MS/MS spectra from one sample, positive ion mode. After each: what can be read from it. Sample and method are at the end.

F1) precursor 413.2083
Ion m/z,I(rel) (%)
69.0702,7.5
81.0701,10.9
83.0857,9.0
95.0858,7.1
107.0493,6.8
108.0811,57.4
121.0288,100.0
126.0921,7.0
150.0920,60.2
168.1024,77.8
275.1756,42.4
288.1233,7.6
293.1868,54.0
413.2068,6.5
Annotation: Ion formula C23H29N2O5+; adduct and structure open. RT 328 s.
Peaks:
  413.2068 C23H29N2O5+ (precursor)
  293.1868 C16H25N2O3+
  288.1233 C16H18NO4+
  275.1756 C16H23N2O2+
  168.1024 C9H14NO2+
  150.0920 C9H12NO+
  126.0921 C7H12NO+
  121.0288 C7H5O2+
  108.0811 C7H10N+
  107.0493 C7H7O+
  95.0858 C7H11+
  83.0857 C6H11+
  81.0701 C6H9+
  69.0702 C5H9+

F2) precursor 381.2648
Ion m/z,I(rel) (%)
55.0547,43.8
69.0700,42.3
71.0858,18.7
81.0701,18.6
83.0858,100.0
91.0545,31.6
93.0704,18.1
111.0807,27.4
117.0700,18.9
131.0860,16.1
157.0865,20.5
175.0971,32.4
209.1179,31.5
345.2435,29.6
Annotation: Ion formula C22H37O5+; adduct and structure open. RT 330 s.
Peaks:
  345.2435 C22H33O3+
  209.1179 C12H17O3+
  175.0971 C8H15O4+
  157.0865 C8H13O3+
  131.0860 C10H11+
  117.0700 C9H9+
  111.0807 C7H11O+
  93.0704 C7H9+
  91.0545 C7H7+
  83.0858 C6H11+
  81.0701 C6H9+
  71.0858 C5H11+
  69.0700 C5H9+
  55.0547 C4H7+

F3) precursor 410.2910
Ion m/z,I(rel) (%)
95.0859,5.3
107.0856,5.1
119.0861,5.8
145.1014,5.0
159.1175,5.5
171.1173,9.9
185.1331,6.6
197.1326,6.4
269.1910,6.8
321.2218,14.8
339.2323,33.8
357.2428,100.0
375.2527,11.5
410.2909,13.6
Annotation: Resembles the [M+NH4]+ spectrum of 3-Dehydrocholic acid (CC(CCC(=O)O)C1CCC2C3C(O)CC4CC(=O)CCC4(C)C3CC(O)C12C, m/z 424.3057); the precursor differs by -CH2. Formula C23H36O5, [M+NH4]+. The formula is firmer than the structure. RT 341 s.
Peaks:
  410.2909 C23H40NO5+ (precursor)
  357.2428 C23H33O3+
  339.2323 C23H31O2+
  321.2218 C23H29O+
  197.1326 C15H17+
  185.1331 C14H17+
  171.1173 C13H15+
  159.1175 C12H15+
  145.1014 C11H13+
  119.0861 C9H11+
  107.0856 C8H11+
  95.0859 C7H11+

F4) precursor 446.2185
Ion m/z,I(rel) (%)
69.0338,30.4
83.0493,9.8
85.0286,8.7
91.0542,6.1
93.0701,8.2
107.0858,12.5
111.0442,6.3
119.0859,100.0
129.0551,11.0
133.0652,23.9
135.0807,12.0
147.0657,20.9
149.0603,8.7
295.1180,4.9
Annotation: Unknown. RT 366 s.

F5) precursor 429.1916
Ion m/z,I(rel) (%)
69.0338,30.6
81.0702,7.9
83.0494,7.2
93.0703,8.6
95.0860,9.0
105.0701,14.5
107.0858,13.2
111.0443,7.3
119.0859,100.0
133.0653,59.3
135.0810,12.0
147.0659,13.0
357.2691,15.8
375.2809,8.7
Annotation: Ion formula C24H29O7+; adduct and structure open. RT 370 s.
Peaks:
  147.0659 C6H11O4+
  135.0810 C9H11O+
  133.0653 C9H9O+
  119.0859 C9H11+
  111.0443 C6H7O2+
  107.0858 C8H11+
  105.0701 C8H9+
  95.0860 C7H11+
  93.0703 C7H9+
  83.0494 C5H7O+
  81.0702 C6H9+
  69.0338 C4H5O+

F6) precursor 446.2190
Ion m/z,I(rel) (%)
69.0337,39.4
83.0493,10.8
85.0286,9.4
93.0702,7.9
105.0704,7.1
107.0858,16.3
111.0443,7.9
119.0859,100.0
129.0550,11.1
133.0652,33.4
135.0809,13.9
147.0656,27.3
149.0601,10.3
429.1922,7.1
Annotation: No confident match or formula. RT 370 s.

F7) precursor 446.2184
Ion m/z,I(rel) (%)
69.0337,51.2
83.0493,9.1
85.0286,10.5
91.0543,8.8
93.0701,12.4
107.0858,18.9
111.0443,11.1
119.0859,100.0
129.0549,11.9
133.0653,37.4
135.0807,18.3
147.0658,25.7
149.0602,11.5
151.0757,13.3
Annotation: Unassigned. RT 373 s.

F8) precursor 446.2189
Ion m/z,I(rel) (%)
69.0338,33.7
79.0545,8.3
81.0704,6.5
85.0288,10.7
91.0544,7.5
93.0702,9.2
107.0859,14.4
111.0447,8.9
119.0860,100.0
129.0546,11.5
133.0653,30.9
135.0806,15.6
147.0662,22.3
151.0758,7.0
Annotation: Unassigned. RT 383 s.

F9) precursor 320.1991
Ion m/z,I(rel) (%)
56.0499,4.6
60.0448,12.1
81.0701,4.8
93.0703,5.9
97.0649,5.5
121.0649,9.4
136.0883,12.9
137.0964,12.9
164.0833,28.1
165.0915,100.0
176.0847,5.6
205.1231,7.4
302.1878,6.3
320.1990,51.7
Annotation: Formula only (level 4): C15H30NO4P, [M+H]+. RT 394 s.
Peaks:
  320.1990 C15H31NO4P+ (precursor)
  302.1878 C15H29NO3P+
  137.0964 C9H13O+
  121.0649 C8H9O+
  97.0649 C6H9O+
  93.0703 C7H9+
  81.0701 C6H9+
  60.0448 C2H6NO+
  56.0499 C3H6N+

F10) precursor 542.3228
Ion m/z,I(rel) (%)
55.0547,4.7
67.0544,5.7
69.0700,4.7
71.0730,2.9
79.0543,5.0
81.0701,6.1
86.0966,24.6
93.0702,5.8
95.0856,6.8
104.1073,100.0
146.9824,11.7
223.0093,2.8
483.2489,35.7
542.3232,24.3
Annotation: Ion C26H50NNaO7P+, likely [M+Na]+ of C26H50NO7P; structure open. Likely class: Glycerophospholipids. RT 441 s.
Peaks:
  542.3232 C26H50NNaO7P+ (precursor)
  483.2489 C23H41NaO7P+
  146.9824 C2H5NaO4P+
  104.1073 C5H14NO+
  95.0856 C7H11+
  93.0702 C7H9+
  86.0966 C5H12N+
  81.0701 C6H9+
  79.0543 C6H7+
  69.0700 C5H9+
  67.0544 C5H7+
  55.0547 C4H7+

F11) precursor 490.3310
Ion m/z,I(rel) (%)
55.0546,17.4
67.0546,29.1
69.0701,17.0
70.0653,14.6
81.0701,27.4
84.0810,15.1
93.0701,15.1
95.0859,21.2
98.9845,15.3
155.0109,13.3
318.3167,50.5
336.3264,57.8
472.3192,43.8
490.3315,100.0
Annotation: Ion C25H49NO6P+, likely [M+H]+ of C25H48NO6P; structure open. Likely class: Glycerophospholipids. RT 482 s.
Structure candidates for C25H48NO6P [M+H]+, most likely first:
  CCCCCC=CCC=CCC=CCCCCCCCNCCOP(=O)(O)OCC(O)CO (in silico) (0.06)
  none of these (0.94)
Peaks:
  490.3315 C25H49NO6P+ (precursor)
  472.3192 C25H47NO5P+
  336.3264 C22H42NO+
  318.3167 C22H40N+
  155.0109 C3H8O5P+
  98.9845 H4O4P+
  95.0859 C7H11+
  93.0701 C7H9+
  84.0810 C5H10N+
  81.0701 C6H9+
  70.0653 C4H8N+
  69.0701 C5H9+
  67.0546 C5H7+
  55.0546 C4H7+

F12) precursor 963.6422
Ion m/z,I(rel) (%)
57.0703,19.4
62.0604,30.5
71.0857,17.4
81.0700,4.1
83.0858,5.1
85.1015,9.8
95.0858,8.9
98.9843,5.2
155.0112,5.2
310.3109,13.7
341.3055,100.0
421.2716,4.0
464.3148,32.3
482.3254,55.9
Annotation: Ion formula C46H97N2O14P2+; adduct and structure open. Likely class: Glycerophospholipids. RT 492 s.
Peaks:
  341.3055 C21H41O3+
  310.3109 C20H40NO+
  155.0112 C3H8O5P+
  98.9843 H4O4P+
  95.0858 C7H11+
  85.1015 C6H13+
  83.0858 C6H11+
  81.0700 C6H9+
  71.0857 C5H11+
  62.0604 C2H8NO+
  57.0703 C4H9+

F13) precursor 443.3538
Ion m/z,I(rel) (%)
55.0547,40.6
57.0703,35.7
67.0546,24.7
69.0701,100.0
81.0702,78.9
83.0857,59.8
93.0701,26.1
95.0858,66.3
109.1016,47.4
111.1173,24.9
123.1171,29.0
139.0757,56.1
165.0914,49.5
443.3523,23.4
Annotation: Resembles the [M+H]+ spectrum of FA 22:1 (m/z 339.3258); the precursor differs by +C7H4O. So [M+H]+ of C29H46O3. The formula is firmer than the structure. RT 509 s.
Peaks:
  443.3523 C29H47O3+ (precursor)
  123.1171 C9H15+
  111.1173 C8H15+
  109.1016 C8H13+
  95.0858 C7H11+
  93.0701 C7H9+
  83.0857 C6H11+
  81.0702 C6H9+
  69.0701 C5H9+
  67.0546 C5H7+
  57.0703 C4H9+
  55.0547 C4H7+

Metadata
Organism or sample type: Mus musculus
Acquired on: Q Exactive
Study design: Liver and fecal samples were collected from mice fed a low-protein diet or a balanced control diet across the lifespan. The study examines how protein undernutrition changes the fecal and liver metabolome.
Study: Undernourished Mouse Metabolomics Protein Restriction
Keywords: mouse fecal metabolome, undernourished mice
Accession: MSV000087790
